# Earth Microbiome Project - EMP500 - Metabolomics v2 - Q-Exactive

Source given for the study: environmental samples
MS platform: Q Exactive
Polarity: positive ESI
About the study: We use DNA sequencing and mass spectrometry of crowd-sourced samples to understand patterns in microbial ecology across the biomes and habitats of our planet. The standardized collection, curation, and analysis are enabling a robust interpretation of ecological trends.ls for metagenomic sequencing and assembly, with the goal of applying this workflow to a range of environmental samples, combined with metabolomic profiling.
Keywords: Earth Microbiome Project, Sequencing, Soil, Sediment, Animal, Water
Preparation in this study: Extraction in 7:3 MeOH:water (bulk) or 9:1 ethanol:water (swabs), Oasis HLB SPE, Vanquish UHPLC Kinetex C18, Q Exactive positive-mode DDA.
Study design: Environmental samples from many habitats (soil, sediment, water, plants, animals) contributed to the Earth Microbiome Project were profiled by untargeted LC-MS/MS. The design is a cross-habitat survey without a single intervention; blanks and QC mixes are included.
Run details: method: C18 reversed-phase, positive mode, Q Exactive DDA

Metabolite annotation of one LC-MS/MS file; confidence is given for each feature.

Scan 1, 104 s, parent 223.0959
[67.0547 <120> <C5H7+> / 83.0493 <106> / 93.0699 <146> <C7H9+> / 95.0492 <235> <C6H7O+> / 95.0856 <112> <C7H11+> / 107.0855 <231> <C8H11+> / 109.0649 <104> <C7H9O+> / 119.0857 <125> <C9H11+> / 121.0650 <155> <C8H9O+> / 121.1008 <100> / 123.0799 <115> <C8H11O+> / 129.1389 <123> / 131.0851 <195> <C10H11+ (loss of C2H4O4)> / 133.1013 <152> / 135.0806 <336> <C9H11O+ (loss of C3H4O3)> / 137.0596 <96> <C8H9O2+ (loss of C4H6O2)> / 145.1018 <129> / 149.0963 <281> <C10H13O+ (loss of C2H2O3)> / 151.0754 <136> <C9H11O2+ (loss of C3H4O2)> / 159.0805 <255> <C11H11O+ (loss of CH2O2 + H2O)> / 161.0954 <125> <C11H13O+ (loss of CH2O3)> / 163.0751 <241> <C10H11O2+ (loss of C2H4O2)> / 163.1117 <150> / 165.0906 <93> / 177.0906 <398> <C11H13O2+ (loss of CH2O2)> / 205.0848 <137> / 205.1045 <113> / 223.0936 <999>]
What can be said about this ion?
Level 3: related to the [M+H-H2O]+ ion of artemisinin, CC1CCC2C(C)C(=O)OC3OC4(C)CCC1C32OO4, with -C3H6 (-42.0470 Da). (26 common, 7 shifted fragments) Ion formula C12H15O4+. The link is tentative.

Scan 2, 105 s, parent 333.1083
[108.0806 <494> <C7H10N+> / 113.0708 <352> <C5H9N2O+> / 152.0707 <61> <C8H10NO2+> / 155.1178 <810> / 164.0337 <98> <C8H6NO3+> / 180.8357 <48> / 199.1232 <116> <C13H15N2+> / 208.0241 <66> <C9H6NO5+> / 226.0346 <999> <C9H8NO6+> / 227.1189 <66> / 243.1128 <112> <C14H15N2O2+ (loss of C2H2O4)> / 245.1281 <72> <C14H17N2O2+ (loss of C2O4)> / 253.0977 <288> <C15H13N2O2+ (loss of CH4O4)> / 271.1073 <387> <C15H15N2O3+ (loss of CH2O3)> / 315.0965 <445> / 333.1085 <773> <precursor>]
Which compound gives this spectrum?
Ion C16H17N2O6+; neutral C16H16N2O6, RDBE 10; structure open.

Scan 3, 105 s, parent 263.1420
[56.0500 <406> <C3H6N+> / 61.0110 <123> <C2H5S+> / 67.0546 <29> / 70.0654 <51> <C4H8N+> / 74.0603 <38> / 81.0699 <39> / 86.0965 <92> <C5H12N+> / 95.0854 <29> / 104.0528 <999> <C4H10NS+> / 109.1014 <24> / 116.0704 <37> / 120.0804 <27> / 121.1012 <28> / 132.1018 <44> <C6H14NO2+> / 147.1163 <24> / 162.0548 <24> / 172.1154 <30> / 175.1116 <28> / 198.1115 <25> / 199.1119 <34> / 204.1017 <57> / 215.1386 <90> <C10H19N2O3+ (loss of CH4S)> / 217.0860 <32> / 217.1376 <25> / 219.0758 <47> / 245.0921 <24> / 245.1360 <25> / 263.1426 <276> <precursor>]
Which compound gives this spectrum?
Likely formula C11H22N2O3S ([M+H]+, ion C11H23N2O3S+). Class: Carboxylic acids and derivatives. Estimated probability 0.96.
Candidates for C11H22N2O3S [M+H]+, with the chance of each: methionylisoleucine, CCC(C)C(NC(=O)C(N)CCSC)C(=O)O, p=0.30 | Met-Leu, CSCCC(N)C(=O)NC(CC(C)C)C(=O)O, p=0.17 | none of these, p=0.53

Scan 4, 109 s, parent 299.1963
[72.0810 <30> / 82.0653 <377> <C5H8N+> / 114.0550 <26> / 124.0757 <119> <C7H10NO+> / 168.1384 <435> <C10H18NO+> / 213.1234 <999> <C10H17N2O3+ (loss of C5H10O)> / 251.3048 <21> / 299.1992 <103> <precursor>]
Identity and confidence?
Ion formula probably C15H27N2O4+. Estimated probability 0.55.
Candidates for C15H26N2O4 [M+H]+, with the chance of each: O=C(O)CC1CCN(C(=O)NCCOC2CCCC2)CC1, p=0.17 | none of these, p=0.83

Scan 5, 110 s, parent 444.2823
[55.0835 <40> / 70.0654 <49> <C4H8N+> / 72.0810 <999> <C4H10N+> / 86.0963 <83> <C5H12N+> / 129.1021 <408> <C6H13N2O+> / 157.0973 <401> <C7H13N2O2+> / 171.1492 <712> <C9H19N2O+> / 189.1227 <56> <C8H17N2O3+> / 199.1440 <463> <C10H19N2O2+> / 208.2311 <48> / 229.1548 <95> <C11H21N2O3+> / 246.1458 <53> / 256.1656 <429> <C12H22N3O3+> / 327.2393 <237> <C16H31N4O3+> / 355.2361 <113> / 444.2771 <75> <precursor>]
Identity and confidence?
Likely formula C20H37N5O6 ([M+H]+, ion C20H38N5O6+). Class: Carboxylic acids and derivatives. Estimated probability 0.94.
Candidates for C20H37N5O6 [M+H]+, with the chance of each: CC(NC(=O)C(NC(=O)C(NC(=O)C(NC(=O)CN)C(C)C)C(C)C)C(C)C)C(=O)O (in silico), p=0.12 | CC(NC(=O)C(NC(=O)C(NC(=O)CN)C(C)C)C(C)C)C(=O)NC(C(=O)O)C(C)C (in silico), p=0.03 | none of these, p=0.85

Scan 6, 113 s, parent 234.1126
[86.0961 <15> <C5H12N+> / 105.0694 <10> <C8H9+> / 109.9924 <10> / 133.1013 <11> / 145.1010 <16> / 146.1057 <13> / 147.1205 <19> / 149.1564 <10> / 150.0777 <14> / 150.8768 <11> / 173.0836 <167> <C11H11NO+•> / 174.0911 <140> <C11H12NO+ (loss of C2H4O2)> / 183.9379 <10> / 188.0817 <45> / 188.1071 <30> <C12H14NO+ (loss of CH2O2)> / 188.1509 <15> / 191.0938 <36> <C11H13NO2+•> / 199.1122 <13> / 200.8009 <10> / 206.0461 <16> / 206.0804 <13> <C11H12NO3+ (loss of C2H4)> / 206.1178 <12> <C12H16NO2+ (loss of CO)> / 216.0286 <35> / 216.0477 <12> / 216.0679 <21> / 216.1019 <210> <C13H14NO2+ (loss of H2O)> / 216.1396 <43> / 234.1124 <999> <precursor>]
Best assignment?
Composition C13H16NO3+; not identified further. Estimated probability 0.97.

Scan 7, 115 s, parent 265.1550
[55.0548 <65> <C4H7+> / 72.0811 <999> <C4H10N+ valine immonium> / 120.0808 <121> <C8H10N+ phenylalanine immonium> / 166.0862 <136> <C9H12NO2+ from *NC(Cc1ccccc1)C(=O)O> / 219.1508 <37> / 265.1557 <127> <precursor>]
Annotation?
C14H20N2O3, seen as [M+H]+. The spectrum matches Valylphenylalanine, CC(C)C(N)C(=O)NC(Cc1ccccc1)C(=O)O (MSI level 2). Compound class: Carboxylic acids and derivatives.

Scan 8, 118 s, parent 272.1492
[70.0654 <59> <C4H8N+> / 72.0810 <72> <C4H10N+> / 84.0809 <53> <C5H10N+> / 86.0966 <60> <C5H12N+> / 107.0856 <48> <C8H11+> / 124.0758 <102> <C7H10NO+> / 133.0647 <50> <C9H9O+> / 142.0864 <593> <C7H12NO2+> / 155.1180 <180> / 166.0862 <53> <C9H12NO2+> / 166.1226 <45> <C10H16NO+> / 191.1052 <82> / 194.1177 <243> <C11H16NO2+ (loss of C2H6O3)> / 212.0923 <57> <C10H14NO4+ (loss of C3H8O)> / 212.1278 <153> <C11H18NO3+ (loss of C2H4O2)> / 219.1018 <75> <C13H15O3+ (loss of 2 H2O + NH3)> / 222.1125 <55> <C12H16NO3+ (loss of CH6O2)> / 226.1426 <57> / 227.0812 <63> / 236.1290 <62> <C13H18NO3+ (loss of 2 H2O)> / 236.1636 <45> / 237.1127 <158> <C13H17O4+ (loss of H2O + NH3)> / 240.1226 <77> <C12H18NO4+ (loss of CH4O)> / 244.1654 <100> / 254.1387 <923> <C13H20NO4+ (loss of H2O)> / 254.1688 <53> / 254.1754 <48> / 272.1493 <999> <precursor>]
Identity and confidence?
Likely formula C13H21NO5 ([M+H]+, ion C13H22NO5+). Estimated probability 0.70.

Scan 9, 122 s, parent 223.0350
[95.0493 <27> / 95.0854 <21> / 107.0856 <31> / 121.0648 <24> / 121.1011 <29> / 125.0596 <41> / 131.0853 <36> / 135.0802 <48> / 145.1012 <28> / 149.0960 <53> / 159.0803 <28> / 159.1168 <22> / 161.0346 <516> <C8H5N2O2+ (loss of CH2O3)> / 161.0962 <24> / 163.0751 <43> / 163.1115 <28> / 177.0906 <68> / 177.1272 <30> / 179.0452 <232> <C8H7N2O3+ (loss of CO2)> / 195.1013 <24> / 205.0244 <999> <C9H5N2O4+ (loss of H2O)> / 205.0848 <41> / 205.1207 <33> / 223.0359 <217> <precursor>]
Identity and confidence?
Likely formula C9H6N2O5 ([M+H]+, ion C9H7N2O5+). Estimated probability 0.92.

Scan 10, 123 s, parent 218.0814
[70.0652 <16> / 73.0287 <10> / 84.0808 <11> / 86.0963 <41> / 87.0997 <36> / 120.0811 <20> / 131.0854 <11> / 145.1006 <11> / 146.0600 <40> <C9H8NO+ (loss of C3H4O2)> / 146.1176 <34> / 147.0549 <38> / 147.1211 <58> / 158.0607 <14> / 158.1055 <43> / 158.1159 <12> / 160.1201 <36> / 172.0390 <13> / 172.0747 <89> / 172.1217 <13> / 190.0495 <45> <C10H8NO3+ (loss of C2H4)> / 190.0857 <29> <C11H12NO2+ (loss of CO)> / 200.0704 <514> <C12H10NO2+ (loss of H2O)> / 200.1286 <209> / 218.0809 <999> <precursor>]
What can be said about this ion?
Composition C12H12NO3+; not identified further. Estimated probability 0.99.

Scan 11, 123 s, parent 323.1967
[56.0500 <44> <C3H6N+> / 70.0655 <23> / 72.0809 <22> / 100.0758 <24> / 130.0866 <26> / 147.1167 <105> / 149.0963 <79> <C10H13O+> / 157.1014 <35> / 172.0760 <23> / 177.0657 <22> / 192.1382 <999> <C12H18NO+> / 305.1054 <22> / 305.1348 <83> / 323.1966 <656> <precursor>]
Best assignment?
Ion formula probably C17H27N2O4+. Estimated probability 0.53.

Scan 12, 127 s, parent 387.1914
[70.0647 <98> <C4H8N+> / 72.0803 <47> <C4H10N+> / 86.0957 <41> <C5H12N+> / 169.1327 <26> / 171.1483 <21> / 211.1553 <40> / 252.1008 <23> / 274.1871 <38> / 309.1590 <27> / 326.1381 <54> <C19H20NO4+ (loss of C2H7NO)> / 369.1809 <999> <C21H25N2O4+ (loss of H2O)> / 387.1919 <631> <precursor>]
What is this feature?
Likely formula C21H26N2O5 ([M+H]+, ion C21H27N2O5+). Estimated probability 0.95.

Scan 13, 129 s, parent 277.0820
[69.0701 <15> <C5H9+> / 70.0654 <25> <C4H8N+> / 93.0699 <23> <C7H9+> / 96.0444 <38> <C5H6NO+> / 120.0802 <14> <C8H10N+> / 124.0392 <37> <C6H6NO2+> / 135.1169 <19> / 136.0392 <117> <C7H6NO2+> / 137.0228 <15> <C7H5O3+> / 142.0496 <14> <C6H8NO3+> / 147.0917 <24> <C9H11N2+> / 157.1012 <17> <C12H13+> / 160.0759 <16> <C10H10NO+> / 171.1153 <14> / 187.1124 <18> / 188.0705 <35> <C11H10NO2+ (loss of C2H3NO3)> / 189.0895 <17> / 190.0497 <18> <C10H8NO3+ (loss of C3H5NO2)> / 213.1275 <14> / 216.0662 <17> <C12H10NO3+ (loss of CH3NO2)> / 218.0812 <140> <C12H12NO3+ (loss of CHNO2)> / 231.0766 <22> <C12H11N2O3+ (loss of CH2O2)> / 231.1146 <14> / 231.1353 <15> / 259.0346 <17> / 259.0712 <187> <C13H11N2O4+ (loss of H2O)> / 259.1072 <109> / 277.0814 <999> <precursor>]
Annotation?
Composition C13H13N2O5+; not identified further. Estimated probability 0.96.

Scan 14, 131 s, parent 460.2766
[69.0702 <31> / 72.0810 <75> <C4H10N+> / 86.0965 <999> <C5H12N+> / 114.0910 <21> / 129.1019 <37> / 157.1335 <120> <C8H17N2O+> / 159.1129 <346> / 161.0928 <66> <C6H13N2O3+> / 171.1131 <21> / 173.1287 <23> / 185.1287 <211> <C9H17N2O2+> / 187.1077 <350> <C8H15N2O3+> / 196.1441 <26> / 197.1285 <27> / 201.1234 <30> / 214.1551 <29> / 219.1351 <22> / 224.1391 <32> / 230.1147 <27> / 255.1705 <40> / 274.1755 <77> <C12H24N3O4+> / 300.1917 <121> <C14H26N3O4+> / 371.2275 <23>]
Which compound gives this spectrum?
Likely formula C20H37N5O7 ([M+H]+, ion C20H38N5O7+). Class: Carboxylic acids and derivatives. Estimated probability 0.95.
Candidates for C20H37N5O7 [M+H]+, with the chance of each: CCC(C)C(NC(=O)C(NC(=O)C(N)CO)C(C)C)C(=O)NC(C)C(=O)NC(C)C(=O)O (in silico), p=0.11 | none of these, p=0.89

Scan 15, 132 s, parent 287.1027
[70.0654 <32> / 84.0809 <35> / 86.0964 <41> / 95.0490 <23> / 171.1165 <25> / 173.0940 <30> / 181.0758 <170> <C12H9N2+> / 182.0837 <212> <C12H10N2+•> / 184.1696 <43> / 185.0953 <34> / 195.1169 <35> / 199.1116 <52> <C14H15O+ (loss of CN2O3)> / 206.0828 <29> / 207.0919 <49> <C14H11N2+ (loss of CH4O4)> / 209.0706 <116> <C13H9N2O+ (loss of C2H6O3)> / 213.0660 <27> / 213.1273 <62> / 223.1113 <26> / 225.1023 <999> <C14H13N2O+ (loss of CH2O3)> / 227.0811 <66> <C13H11N2O2+ (loss of C2H4O2)> / 227.1069 <59> / 241.1223 <142> / 251.0811 <261> <C15H11N2O2+ (loss of 2 H2O)> / 259.1338 <24> / 269.0610 <29> / 269.0911 <131> <C15H13N2O3+ (loss of H2O)> / 269.1196 <61> / 287.1022 <903> <precursor>]
What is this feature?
Likely formula C15H14N2O4 ([M+H]+, ion C15H15N2O4+). Class: Harmala alkaloids. Estimated probability 0.93.
Candidates for C15H14N2O4 [M+H]+, with the chance of each: O=C(O)CC(O)C(O)c1nccc2c1[nH]c1ccccc12 (in silico), p=0.07 | COc1ccc2c(c1)[nH]c1c(C(O)CC(=O)O)nccc12 (in silico), p=0.03 | none of these, p=0.90

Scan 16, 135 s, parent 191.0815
[93.0698 <23> / 105.0699 <27> / 107.0855 <34> / 119.0856 <22> / 121.0647 <31> / 121.1010 <23> / 130.0650 <23> / 131.0855 <60> / 135.0802 <21> / 145.1011 <107> / 149.0961 <52> / 163.1118 <46> / 173.0710 <999> <C10H9N2O+ (loss of H2O)> / 173.0959 <63> / 191.0815 <300> <precursor>]
What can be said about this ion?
Likely formula C10H10N2O2 ([M+H]+, ion C10H11N2O2+). Estimated probability 0.91.
Candidates for C10H10N2O2 [M+H]+, with the chance of each: 2-[(1S)-1-hydroxyethyl]-1H-quinazolin-4-one, CC(O)c1nc(O)c2ccccc2n1, p=0.12 | O=c1[nH]c2cccc3c2n1CCC3O, p=0.06 | 2-hydroxy-2,3-dihydro-1H-pyrazolo[1,2-a]indazol-5-one, O=c1c2ccccc2n2n1CC(O)C2, p=0.04 | none of these, p=0.78

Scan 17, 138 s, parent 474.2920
[70.0654 <175> <C4H8N+> / 72.0811 <412> <C4H10N+> / 74.0603 <122> <C3H8NO+> / 84.0444 <57> <C4H6NO+> / 86.0965 <804> <C5H12N+> / 101.0710 <77> <C4H9N2O+> / 129.1023 <99> <C6H13N2O+> / 155.1180 <69> <C8H15N2O+> / 157.1336 <926> <C8H17N2O+> / 171.1119 <48> <C8H15N2O2+> / 173.1284 <999> / 183.1127 <88> <C9H15N2O2+> / 185.1285 <569> <C9H17N2O2+> / 185.1643 <80> <C10H21N2O+> / 187.1075 <86> <C8H15N2O3+> / 189.1234 <93> <C8H17N2O3+> / 197.1276 <66> <C10H17N2O2+> / 201.1230 <642> <C9H17N2O3+> / 213.1606 <87> <C11H21N2O2+> / 217.1178 <114> <C9H17N2O4+> / 242.1493 <51> <C11H20N3O3+> / 244.0929 <47> <C9H14N3O5+> / 268.1651 <563> <C13H22N3O3+> / 286.1757 <401> <C13H24N3O4+> / 290.1714 <87> <C12H24N3O5+> / 339.2398 <100> <C17H31N4O3+> / 367.2343 <247> <C18H31N4O4+> / 456.2839 <60>]
Identity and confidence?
Likely formula C21H39N5O7 ([M+H]+, ion C21H40N5O7+). Class: Carboxylic acids and derivatives. Estimated probability 0.98.
Candidates for C21H39N5O7 [M+H]+, with the chance of each: CC(C)CC(NC(=O)C(C)N)C(=O)NC(C(=O)NC(C(=O)NC(C)C(=O)O)C(C)C)C(C)O (in silico), p=0.14 | none of these, p=0.86

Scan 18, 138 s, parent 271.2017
[60.0448 <66> <C2H6NO+> / 70.0655 <20> / 71.0859 <29> / 80.0496 <271> <C5H6N+> / 96.0807 <82> <C6H10N+> / 98.0600 <722> <C5H8NO+> / 99.0804 <27> / 139.0863 <74> <C7H11N2O+> / 140.0702 <32> / 141.1024 <59> <C7H13N2O+> / 151.1109 <31> / 155.1179 <29> / 157.0971 <999> <C7H13N2O2+> / 194.1540 <74> <C12H20NO+ (loss of C2H7NO2)> / 197.1166 <55> <C11H17O3+ (loss of C3H10N2)> / 212.1644 <397> <C12H22NO2+ (loss of C2H5NO)> / 253.1904 <85> <C14H25N2O2+ (loss of H2O)> / 271.2012 <386> <precursor>]
What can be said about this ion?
Ion formula probably C14H27N2O3+. Estimated probability 0.55.

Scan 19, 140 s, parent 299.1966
[68.0498 <220> <C4H6N+> / 71.0857 <19> <C5H11+> / 80.0496 <42> <C5H6N+> / 82.0652 <23> <C5H8N+> / 84.0808 <20> <C5H10N+> / 99.0803 <22> <C6H11O+> / 113.0345 <40> <C4H5N2O2+> / 114.0549 <99> <C5H8NO2+> / 124.0758 <36> <C7H10NO+> / 128.0708 <35> <C6H10NO2+> / 132.0652 <22> <C5H10NO3+> / 137.0959 <22> <C9H13O+> / 146.0596 <22> <C9H8NO+> / 148.0391 <54> <C8H6NO2+> / 151.1116 <28> <C10H15O+> / 155.1066 <63> <C9H15O2+> / 158.0813 <25> <C7H12NO3+> / 168.1382 <262> <C10H18NO+> / 176.0706 <43> / 181.0974 <46> <C9H13N2O2+> / 194.1540 <67> <C12H20NO+> / 199.1077 <483> <C9H15N2O3+> / 207.1493 <38> <C12H19N2O+ (loss of C3H8O3)> / 209.1287 <27> <C11H17N2O2+ (loss of C4H10O2)> / 219.1380 <24> <C14H19O2+ (loss of CH8N2O2)> / 254.1748 <137> <C14H24NO3+ (loss of CH3NO)> / 281.1855 <91> <C15H25N2O3+ (loss of H2O)> / 299.1964 <999> <precursor>]
Annotation?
Composition C15H27N2O4+; not identified further. Estimated probability 0.94.

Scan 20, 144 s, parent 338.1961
[69.0338 <17> <C4H5O+> / 69.0702 <23> <C5H9+> / 70.0654 <18> <C4H8N+> / 81.0702 <15> <C6H9+> / 86.0965 <15> <C5H12N+> / 95.0493 <100> <C6H7O+> / 107.0853 <35> <C8H11+> / 109.0648 <18> <C7H9O+> / 109.1010 <21> <C8H13+> / 115.0388 <31> <C5H7O3+> / 120.0804 <18> <C8H10N+> / 126.0912 <111> <C7H12NO+> / 133.1010 <17> / 139.0388 <28> <C7H7O3+> / 139.1118 <17> <C9H15O+> / 149.0957 <55> <C10H13O+> / 167.1062 <22> <C10H15O2+> / 177.0909 <55> <C11H13O2+> / 195.1013 <187> <C11H15O3+> / 213.1118 <234> <C11H17O4+> / 218.1180 <26> <C13H16NO2+> / 274.1805 <14> <C17H24NO2+ (loss of CH2O2 + H2O)> / 302.1386 <15> / 302.1754 <22> <C18H24NO3+ (loss of 2 H2O)> / 302.2109 <19> / 320.1499 <17> / 320.1844 <80> / 338.1962 <999> <precursor>]
Best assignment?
Composition C18H28NO5+; not identified further. Estimated probability 0.93.

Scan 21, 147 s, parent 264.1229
[70.0654 <22> / 220.1333 <999> <C13H18NO2+ (loss of CO2)> / 246.1120 <23> / 246.1480 <37> / 264.1231 <657> <precursor>]
Identity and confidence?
Composition C14H18NO4+; not identified further. Estimated probability 0.98.
Candidates for C14H17NO4 [M+H]+, with the chance of each: CCC1(O)C(=O)OCc2c1cc1n(c2=O)CCCC1 (in silico), p=0.12 | CCC1(O)C(=O)OCc2c1c(C)c1n(c2=O)CCC1, p=0.05 | CCC1(OC)C(=O)OCc2c1cc1n(c2=O)CCC1, p=0.04 | none of these, p=0.79

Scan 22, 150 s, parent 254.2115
[81.0701 <20> / 93.0700 <29> / 95.0855 <47> <C7H11+> / 105.0700 <30> / 107.0855 <43> <C8H11+> / 109.1012 <32> / 113.0959 <24> / 119.0855 <45> <C9H11+> / 121.1011 <53> / 125.0960 <23> / 133.1010 <42> / 135.1167 <97> / 142.0863 <21> / 145.1012 <63> / 147.1168 <133> / 159.1168 <46> / 161.1325 <96> / 163.1117 <71> / 173.1327 <25> / 191.1792 <40> <C14H23+ (loss of CH5NO2)> / 201.1637 <271> <C15H21+ (loss of 2 H2O + NH3)> / 219.1744 <999> <C15H23O+ (loss of H2O + NH3)> / 237.1846 <35> / 254.2114 <312> <precursor>]
Identity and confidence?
Likely formula C15H24O2 ([M+NH4]+, ion C15H28NO2+). Estimated probability 0.98.
